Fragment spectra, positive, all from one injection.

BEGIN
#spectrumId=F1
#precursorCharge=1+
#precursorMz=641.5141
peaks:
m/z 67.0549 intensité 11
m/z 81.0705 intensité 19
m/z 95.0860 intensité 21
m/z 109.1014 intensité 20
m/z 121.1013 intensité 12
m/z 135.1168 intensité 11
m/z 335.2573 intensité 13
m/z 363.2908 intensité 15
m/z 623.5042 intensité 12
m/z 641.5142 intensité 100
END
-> Peaks explained: 109.1014 C8H13+, 95.0860 C7H11+, 81.0705 C6H9+. Tentative composition C41H69O5+. Retention 7.7 min.

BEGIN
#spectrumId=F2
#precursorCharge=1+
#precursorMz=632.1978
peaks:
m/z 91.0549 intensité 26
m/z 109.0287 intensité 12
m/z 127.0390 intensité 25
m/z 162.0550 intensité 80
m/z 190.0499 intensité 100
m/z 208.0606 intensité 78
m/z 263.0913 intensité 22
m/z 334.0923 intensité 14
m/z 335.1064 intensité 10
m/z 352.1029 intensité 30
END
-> Composition C30H34NO14+; not identified further. Retention 5.3 min.

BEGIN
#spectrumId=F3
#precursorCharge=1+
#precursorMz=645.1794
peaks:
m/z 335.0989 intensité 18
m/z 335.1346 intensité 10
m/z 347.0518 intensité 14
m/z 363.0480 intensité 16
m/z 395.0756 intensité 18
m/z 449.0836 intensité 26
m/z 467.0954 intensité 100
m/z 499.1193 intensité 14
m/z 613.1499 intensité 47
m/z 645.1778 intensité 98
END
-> Main product ions: 499.1193 C23H24NaO11+, 467.0954 C22H20NaO10+, 449.0836 C22H18NaO9+, 363.0480 C18H12NaO7+, 347.0518 C18H12NaO6+, 335.0989 C13H19O10+. C29H34NaO15+; most likely C29H34O15 as [M+Na]+. No structure assigned. Likely class: Flavonoids. Retention 5.4 min.

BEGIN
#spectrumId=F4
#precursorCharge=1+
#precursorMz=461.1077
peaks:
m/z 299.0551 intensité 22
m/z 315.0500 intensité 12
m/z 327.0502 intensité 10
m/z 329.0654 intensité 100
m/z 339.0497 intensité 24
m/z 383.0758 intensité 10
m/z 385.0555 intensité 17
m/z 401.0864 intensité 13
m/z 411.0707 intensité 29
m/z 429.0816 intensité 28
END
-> Peaks explained: 429.0816 C21H17O10+, 411.0707 C21H15O9+, 329.0654 C17H13O7+. Composition C22H21O11+; not identified further. Retention 5.2 min.

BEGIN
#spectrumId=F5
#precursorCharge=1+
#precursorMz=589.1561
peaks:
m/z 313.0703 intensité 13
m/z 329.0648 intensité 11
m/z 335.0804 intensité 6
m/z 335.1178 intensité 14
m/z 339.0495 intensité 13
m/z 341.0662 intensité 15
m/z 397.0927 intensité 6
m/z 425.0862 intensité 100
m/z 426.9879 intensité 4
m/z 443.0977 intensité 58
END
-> C28H29O14+; most likely C28H28O14 as [M+H]+. No structure assigned. Likely class: Flavonoids. Retention 5.6 min.

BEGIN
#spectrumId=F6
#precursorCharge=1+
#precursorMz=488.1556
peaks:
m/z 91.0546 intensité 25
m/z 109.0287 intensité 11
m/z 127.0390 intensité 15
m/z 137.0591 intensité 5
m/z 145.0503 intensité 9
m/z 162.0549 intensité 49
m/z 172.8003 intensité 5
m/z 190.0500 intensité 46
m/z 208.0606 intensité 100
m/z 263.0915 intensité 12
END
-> Peaks explained: 208.0606 C10H10NO4+, 190.0500 C10H8NO3+, 162.0549 C9H8NO2+, 91.0546 C7H7+. C24H26NO10+; most likely C24H25NO10 as [M+H]+. No structure assigned. Retention 5.6 min.

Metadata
Sample origin: Schizachyrium scoparium
Acquired on: Orbitrap Fusion
Material: leaf
Setting: botanical garden, adult live plants
Dataset: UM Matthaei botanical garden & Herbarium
